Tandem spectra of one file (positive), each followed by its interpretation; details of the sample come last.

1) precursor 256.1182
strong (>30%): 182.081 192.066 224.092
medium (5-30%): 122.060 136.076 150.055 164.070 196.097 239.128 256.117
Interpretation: Ion formula C12H18NO5+; adduct and structure open. (p = 1.00). Observed at 273 s.
Peaks:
256.117: C12H18NO5+ (precursor)
224.092: C11H14NO4+
196.097: C10H14NO3+
192.066: C10H10NO3+
182.081: C9H12NO3+
164.070: C9H10NO2+
150.055: C8H8NO2+
136.076: C8H10NO+
122.060: C7H8NO+

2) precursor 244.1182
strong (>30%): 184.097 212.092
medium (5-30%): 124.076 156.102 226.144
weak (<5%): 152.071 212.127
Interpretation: C11H18NO5+; most likely C11H17NO5 as [M+H]+. No structure assigned. Class: Carboxylic acids and derivatives. (p = 0.97). Observed at 275 s.
Peaks:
212.092: C10H14NO4+
184.097: C9H14NO3+
156.102: C8H14NO2+
152.071: C8H10NO2+
124.076: C7H10NO+

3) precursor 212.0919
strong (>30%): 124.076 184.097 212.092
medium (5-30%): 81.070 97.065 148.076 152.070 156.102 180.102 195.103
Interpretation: Ion formula C10H14NO4+; adduct and structure open. (p = 0.99). Observed at 276 s.
Peaks:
212.092: C10H14NO4+ (precursor)
184.097: C9H14NO3+
156.102: C8H14NO2+
152.070: C8H10NO2+
148.076: C9H10NO+
124.076: C7H10NO+
97.065: C6H9O+
81.070: C6H9+

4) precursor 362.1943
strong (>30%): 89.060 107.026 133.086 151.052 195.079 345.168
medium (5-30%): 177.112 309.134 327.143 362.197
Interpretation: C14H33ClNO7+; most likely C14H29ClO7 as [M+NH4]+. No structure assigned. (p = 0.91). Observed at 278 s.
Possible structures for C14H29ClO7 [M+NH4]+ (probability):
OCCOCCOCCOCCOCCOCCOCCCl: 43%
not listed: 57%
Peaks:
362.197: C14H33ClNO7+ (precursor)
345.168: C14H30ClO7+
195.079: C8H16ClO3+
177.112: C8H17O4+
151.052: C6H12ClO2+
133.086: C6H13O3+
107.026: C4H8ClO+
89.060: C4H9O2+

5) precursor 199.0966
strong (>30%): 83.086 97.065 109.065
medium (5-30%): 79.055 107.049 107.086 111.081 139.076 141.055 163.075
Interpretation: Ion formula C10H15O4+; adduct and structure open. (p = 1.00). Observed at 282 s.
Peaks:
163.075: C10H11O2+
141.055: C7H9O3+
139.076: C8H11O2+
111.081: C7H11O+
109.065: C7H9O+
107.086: C8H11+
107.049: C7H7O+
97.065: C6H9O+
83.086: C6H11+
79.055: C6H7+

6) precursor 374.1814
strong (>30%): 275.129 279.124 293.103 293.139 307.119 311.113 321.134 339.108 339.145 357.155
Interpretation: C17H28NO8+; most likely C17H24O8 as [M+NH4]+. No structure assigned. (p = 0.99). Observed at 287 s.
Peaks:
357.155: C17H25O8+
339.145: C17H23O7+
321.134: C17H21O6+
311.113: C15H19O7+
307.119: C16H19O6+
293.139: C16H21O5+
293.103: C15H17O6+
279.124: C15H19O5+
275.129: C16H19O4+

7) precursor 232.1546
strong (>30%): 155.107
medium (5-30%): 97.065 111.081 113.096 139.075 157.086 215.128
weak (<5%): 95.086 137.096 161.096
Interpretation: Ion formula C11H22NO4+; adduct and structure open. (p = 1.00). Observed at 292 s.
Peaks:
215.128: C11H19O4+
157.086: C8H13O3+
155.107: C9H15O2+
139.075: C8H11O2+
113.096: C7H13O+
111.081: C7H11O+
97.065: C6H9O+
95.086: C7H11+

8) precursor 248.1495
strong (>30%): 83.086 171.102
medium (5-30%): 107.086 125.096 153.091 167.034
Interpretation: C11H22NO5+; most likely C11H18O5 as [M+NH4]+. No structure assigned. (p = 0.90). Observed at 298 s.
Peaks:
171.102: C9H15O3+
153.091: C9H13O2+
125.096: C8H13O+
107.086: C8H11+
83.086: C6H11+

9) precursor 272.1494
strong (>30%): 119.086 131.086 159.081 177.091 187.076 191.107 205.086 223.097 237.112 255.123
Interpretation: C13H22NO5+; most likely C13H18O5 as [M+NH4]+. No structure assigned. (p = 1.00). Observed at 309 s.
Peaks:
255.123: C13H19O5+
237.112: C13H17O4+
223.097: C12H15O4+
205.086: C12H13O3+
191.107: C12H15O2+
187.076: C12H11O2+
177.091: C11H13O2+
159.081: C11H11O+
131.086: C10H11+
119.086: C9H11+

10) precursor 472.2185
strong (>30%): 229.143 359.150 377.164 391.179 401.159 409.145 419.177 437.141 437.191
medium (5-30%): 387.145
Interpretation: Ion formula C22H34NO10+; adduct and structure open. (p = 0.91). Observed at 323 s.
Peaks:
387.145: C21H23O7+
359.150: C20H23O6+
229.143: C12H21O4+

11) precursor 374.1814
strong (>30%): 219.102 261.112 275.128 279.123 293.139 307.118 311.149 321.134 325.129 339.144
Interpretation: C17H28NO8+; most likely C17H24O8 as [M+NH4]+. No structure assigned. (p = 0.98). Observed at 325 s.
Peaks:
339.144: C17H23O7+
325.129: C16H21O7+
321.134: C17H21O6+
311.149: C16H23O6+
307.118: C16H19O6+
293.139: C16H21O5+
279.123: C15H19O5+
275.128: C16H19O4+
261.112: C15H17O4+

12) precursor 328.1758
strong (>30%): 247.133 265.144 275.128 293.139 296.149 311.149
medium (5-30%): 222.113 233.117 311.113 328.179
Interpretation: Ion formula C16H26NO6+; adduct and structure open. (p = 1.00). Observed at 326 s.
Peaks:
328.179: C16H26NO6+ (precursor)
311.149: C16H23O6+
296.149: C15H22NO5+
293.139: C16H21O5+
275.128: C16H19O4+
265.144: C15H21O4+
247.133: C15H19O3+
233.117: C14H17O3+
222.113: C12H16NO3+

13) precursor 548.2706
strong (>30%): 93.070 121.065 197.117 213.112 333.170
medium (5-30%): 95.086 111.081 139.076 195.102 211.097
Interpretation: C25H42NO12+; most likely C25H38O12 as [M+NH4]+. No structure assigned. (p = 0.97). Observed at 335 s.
Peaks:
213.112: C11H17O4+
211.097: C11H15O4+
197.117: C11H17O3+
195.102: C11H15O3+
139.076: C8H11O2+
121.065: C8H9O+
111.081: C7H11O+
95.086: C7H11+
93.070: C7H9+

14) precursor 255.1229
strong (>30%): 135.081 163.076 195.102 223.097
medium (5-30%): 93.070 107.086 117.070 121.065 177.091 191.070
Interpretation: C13H19O5+; most likely C13H18O5 as [M+H]+. No structure assigned. (p = 0.89). Observed at 340 s.
Peaks:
223.097: C12H15O4+
195.102: C11H15O3+
191.070: C11H11O3+
177.091: C11H13O2+
163.076: C10H11O2+
135.081: C9H11O+
121.065: C8H9O+
117.070: C9H9+
107.086: C8H11+
93.070: C7H9+

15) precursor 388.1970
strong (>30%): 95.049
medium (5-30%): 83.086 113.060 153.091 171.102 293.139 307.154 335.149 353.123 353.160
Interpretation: C18H30NO8+; most likely C18H26O8 as [M+NH4]+. No structure assigned. (p = 0.92). Observed at 344 s.
Peaks:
353.160: C18H25O7+
335.149: C18H23O6+
307.154: C17H23O5+
293.139: C16H21O5+
171.102: C9H15O3+
153.091: C9H13O2+
113.060: C6H9O2+
95.049: C6H7O+
83.086: C6H11+

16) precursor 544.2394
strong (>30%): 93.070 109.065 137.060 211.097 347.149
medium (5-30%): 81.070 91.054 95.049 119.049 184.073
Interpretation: Ion formula C25H38NO12+; adduct and structure open. (p = 0.96). Observed at 344 s.
Peaks:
347.149: C19H23O6+
211.097: C11H15O4+
184.073: C9H12O4+•
137.060: C8H9O2+
119.049: C8H7O+
109.065: C7H9O+
95.049: C6H7O+
93.070: C7H9+
91.054: C7H7+
81.070: C6H9+

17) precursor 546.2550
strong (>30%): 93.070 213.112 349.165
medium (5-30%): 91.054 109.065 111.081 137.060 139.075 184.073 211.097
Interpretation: C25H40NO12+; most likely C25H36O12 as [M+NH4]+. No structure assigned. (p = 0.99). Observed at 353 s.
Peaks:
349.165: C19H25O6+
213.112: C11H17O4+
211.097: C11H15O4+
139.075: C8H11O2+
137.060: C8H9O2+
111.081: C7H11O+
109.065: C7H9O+
93.070: C7H9+
91.054: C7H7+

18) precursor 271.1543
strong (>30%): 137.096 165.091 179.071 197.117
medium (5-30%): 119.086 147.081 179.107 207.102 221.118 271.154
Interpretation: C14H23O5+; most likely C14H22O5 as [M+H]+. No structure assigned. (p = 0.96). Observed at 358 s.
Peaks:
271.154: C14H23O5+ (precursor)
221.118: C13H17O3+
207.102: C12H15O3+
197.117: C11H17O3+
179.107: C11H15O2+
165.091: C10H13O2+
147.081: C10H11O+
137.096: C9H13O+
119.086: C9H11+

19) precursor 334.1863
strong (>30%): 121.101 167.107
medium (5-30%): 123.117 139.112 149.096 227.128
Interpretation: C15H28NO7+; most likely C15H24O7 as [M+NH4]+. No structure assigned. (p = 0.94). Observed at 364 s.
Peaks:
227.128: C12H19O4+
167.107: C10H15O2+
149.096: C10H13O+
139.112: C9H15O+
123.117: C9H15+
121.101: C9H13+

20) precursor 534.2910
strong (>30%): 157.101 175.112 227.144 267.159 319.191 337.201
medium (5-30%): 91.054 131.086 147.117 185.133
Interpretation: C25H44NO11+; most likely C25H40O11 as [M+NH4]+. No structure assigned. (p = 0.99). Observed at 365 s.
Peaks:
337.201: C19H29O5+
267.159: C15H23O4+
227.144: C16H19O+
185.133: C14H17+
175.112: C12H15O+
157.101: C12H13+
147.117: C11H15+
131.086: C10H11+
91.054: C7H7+

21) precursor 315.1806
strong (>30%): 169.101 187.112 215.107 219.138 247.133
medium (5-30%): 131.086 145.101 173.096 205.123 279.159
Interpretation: Ion formula C16H27O6+; adduct and structure open. (p = 0.99). Observed at 375 s.
Peaks:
279.159: C16H23O4+
247.133: C15H19O3+
219.138: C14H19O2+
215.107: C14H15O2+
205.123: C13H17O2+
187.112: C13H15O+
173.096: C12H13O+
169.101: C13H13+
145.101: C11H13+
131.086: C10H11+

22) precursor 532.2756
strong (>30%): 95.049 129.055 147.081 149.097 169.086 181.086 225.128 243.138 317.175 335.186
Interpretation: C25H42NO11+; most likely C25H38O11 as [M+NH4]+. No structure assigned. (p = 0.83). Observed at 378 s.
Peaks:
335.186: C19H27O5+
243.138: C16H19O2+
225.128: C16H17O+
181.086: C10H13O3+
169.086: C9H13O3+
149.097: C10H13O+
147.081: C10H11O+
129.055: C6H9O3+
95.049: C6H7O+

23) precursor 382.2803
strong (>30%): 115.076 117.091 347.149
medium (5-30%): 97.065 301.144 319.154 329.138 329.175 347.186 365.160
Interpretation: C18H40NO7+; most likely C18H36O7 as [M+NH4]+. No structure assigned. (p = 0.97). Observed at 380 s.
Peaks:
117.091: C6H13O2+
115.076: C6H11O2+
97.065: C6H9O+

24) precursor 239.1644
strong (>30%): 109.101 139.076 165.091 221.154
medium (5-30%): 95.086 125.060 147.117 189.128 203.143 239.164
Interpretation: C14H23O3+; most likely C14H22O3 as [M+H]+. No structure assigned. (p = 0.85). Observed at 381 s.
Peaks:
239.164: C14H23O3+ (precursor)
221.154: C14H21O2+
203.143: C14H19O+
189.128: C13H17O+
165.091: C10H13O2+
147.117: C11H15+
139.076: C8H11O2+
125.060: C7H9O2+
109.101: C8H13+
95.086: C7H11+

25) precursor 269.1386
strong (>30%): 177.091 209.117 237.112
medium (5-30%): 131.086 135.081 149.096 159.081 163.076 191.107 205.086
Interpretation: Ion formula C14H21O5+; adduct and structure open. (p = 1.00). Observed at 381 s.
Peaks:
237.112: C13H17O4+
209.117: C12H17O3+
205.086: C12H13O3+
191.107: C12H15O2+
177.091: C11H13O2+
163.076: C10H11O2+
159.081: C11H11O+
149.096: C10H13O+
135.081: C9H11O+
131.086: C10H11+

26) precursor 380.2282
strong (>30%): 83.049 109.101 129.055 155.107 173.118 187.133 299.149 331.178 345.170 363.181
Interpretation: C17H34NO8+; most likely C17H30O8 as [M+NH4]+. No structure assigned. (p = 0.99). Observed at 382 s.
Peaks:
299.149: C15H23O6+
187.133: C10H19O3+
173.118: C9H17O3+
155.107: C9H15O2+
129.055: C6H9O3+
109.101: C8H13+
83.049: C5H7O+

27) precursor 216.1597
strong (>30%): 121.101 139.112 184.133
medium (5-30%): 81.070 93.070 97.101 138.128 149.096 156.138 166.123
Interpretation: C11H22NO3+; most likely C11H21NO3 as [M+H]+. No structure assigned. Class: Fatty Acyls. (p = 1.00). Observed at 383 s.
Peaks:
184.133: C10H18NO2+
166.123: C10H16NO+
156.138: C9H18NO+
149.096: C10H13O+
139.112: C9H15O+
138.128: C9H16N+
121.101: C9H13+
97.101: C7H13+
93.070: C7H9+
81.070: C6H9+

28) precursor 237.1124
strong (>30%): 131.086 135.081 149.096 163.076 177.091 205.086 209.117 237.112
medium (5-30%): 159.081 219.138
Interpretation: Ion formula C13H17O4+; adduct and structure open. (p = 1.00). Observed at 384 s.
Peaks:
237.112: C13H17O4+ (precursor)
209.117: C12H17O3+
205.086: C12H13O3+
177.091: C11H13O2+
163.076: C10H11O2+
159.081: C11H11O+
149.096: C10H13O+
135.081: C9H11O+
131.086: C10H11+

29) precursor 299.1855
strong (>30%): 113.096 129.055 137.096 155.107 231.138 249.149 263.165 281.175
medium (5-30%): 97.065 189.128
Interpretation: Ion formula C16H27O5+; adduct and structure open. (p = 1.00). Observed at 385 s.
Peaks:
281.175: C16H25O4+
263.165: C16H23O3+
249.149: C15H21O3+
231.138: C15H19O2+
189.128: C13H17O+
155.107: C9H15O2+
137.096: C9H13O+
129.055: C6H9O3+
113.096: C7H13O+
97.065: C6H9O+

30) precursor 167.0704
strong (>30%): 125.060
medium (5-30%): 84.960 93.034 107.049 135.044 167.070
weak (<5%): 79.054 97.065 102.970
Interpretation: Ion formula C9H11O3+; adduct and structure open. (p = 1.00). Observed at 399 s.
Peaks:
167.070: C9H11O3+ (precursor)
135.044: C8H7O2+
125.060: C7H9O2+
107.049: C7H7O+
93.034: C6H5O+

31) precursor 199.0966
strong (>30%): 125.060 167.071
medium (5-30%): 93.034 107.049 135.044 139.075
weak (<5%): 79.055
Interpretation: C10H15O4+; most likely C10H14O4 as [M+H]+. No structure assigned. (p = 0.93). Observed at 399 s.
Peaks:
167.071: C9H11O3+
139.075: C8H11O2+
135.044: C8H7O2+
125.060: C7H9O2+
107.049: C7H7O+
93.034: C6H5O+

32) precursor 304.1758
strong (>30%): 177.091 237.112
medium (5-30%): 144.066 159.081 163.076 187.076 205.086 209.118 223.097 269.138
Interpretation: Ion formula C14H26NO6+; adduct and structure open. (p = 1.00). Observed at 404 s.
Peaks:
269.138: C14H21O5+
237.112: C13H17O4+
223.097: C12H15O4+
209.118: C12H17O3+
205.086: C12H13O3+
187.076: C12H11O2+
177.091: C11H13O2+
163.076: C10H11O2+
159.081: C11H11O+

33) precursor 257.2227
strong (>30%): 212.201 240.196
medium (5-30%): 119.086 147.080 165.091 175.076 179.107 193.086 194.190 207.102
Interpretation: Ion formula C14H29N2O2+; adduct and structure open. (p = 0.97). Observed at 405 s.
Peaks:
240.196: C14H26NO2+
212.201: C13H26NO+
194.190: C13H24N+
119.086: C9H11+

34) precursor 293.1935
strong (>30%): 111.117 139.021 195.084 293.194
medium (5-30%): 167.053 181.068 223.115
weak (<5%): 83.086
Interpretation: Ion formula C18H29OS+; adduct and structure open. (p = 0.99). Observed at 417 s.
Peaks:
293.194: C18H29OS+ (precursor)
223.115: C13H19OS+
195.084: C11H15OS+
181.068: C10H13OS+
167.053: C9H11OS+
139.021: C7H7OS+
111.117: C8H15+

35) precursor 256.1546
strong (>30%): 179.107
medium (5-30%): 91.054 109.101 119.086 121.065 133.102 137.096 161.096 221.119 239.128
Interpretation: Ion formula C13H22NO4+; adduct and structure open. (p = 1.00). Observed at 419 s.
Peaks:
239.128: C13H19O4+
179.107: C11H15O2+
161.096: C11H13O+
137.096: C9H13O+
133.102: C10H13+
121.065: C8H9O+
119.086: C9H11+
109.101: C8H13+
91.054: C7H7+

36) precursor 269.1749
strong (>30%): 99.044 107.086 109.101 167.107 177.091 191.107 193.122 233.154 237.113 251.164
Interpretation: Ion formula C15H25O4+; adduct and structure open. (p = 1.00). Observed at 421 s.
Peaks:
251.164: C15H23O3+
233.154: C15H21O2+
193.122: C12H17O2+
191.107: C12H15O2+
167.107: C10H15O2+
109.101: C8H13+
107.086: C8H11+
99.044: C5H7O2+

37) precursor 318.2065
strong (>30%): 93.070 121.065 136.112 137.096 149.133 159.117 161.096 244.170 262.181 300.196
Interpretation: Ion formula C19H28NO3+; adduct and structure open. (p = 0.99). Observed at 422 s.
Peaks:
300.196: C19H26NO2+
262.181: C16H24NO2+
244.170: C16H22NO+
161.096: C11H13O+
159.117: C12H15+
149.133: C11H17+
137.096: C9H13O+
136.112: C9H14N+
121.065: C8H9O+
93.070: C7H9+

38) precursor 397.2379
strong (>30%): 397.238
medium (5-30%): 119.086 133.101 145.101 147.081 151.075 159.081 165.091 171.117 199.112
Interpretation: Ion formula C25H33O4+; adduct and structure open. Class: Prenol lipids. (p = 1.00). Observed at 423 s.
Peaks:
397.238: C25H33O4+ (precursor)
199.112: C14H15O+
171.117: C13H15+
165.091: C10H13O2+
159.081: C11H11O+
151.075: C9H11O2+
147.081: C10H11O+
145.101: C11H13+
133.101: C10H13+
119.086: C9H11+

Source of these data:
Source given for the study: Ocean Environmental Samples
Acquired on: Q Exactive
Method: Q Exactive
Project: 220420 EcoHABMBARI0421 EnvMetabOrbi
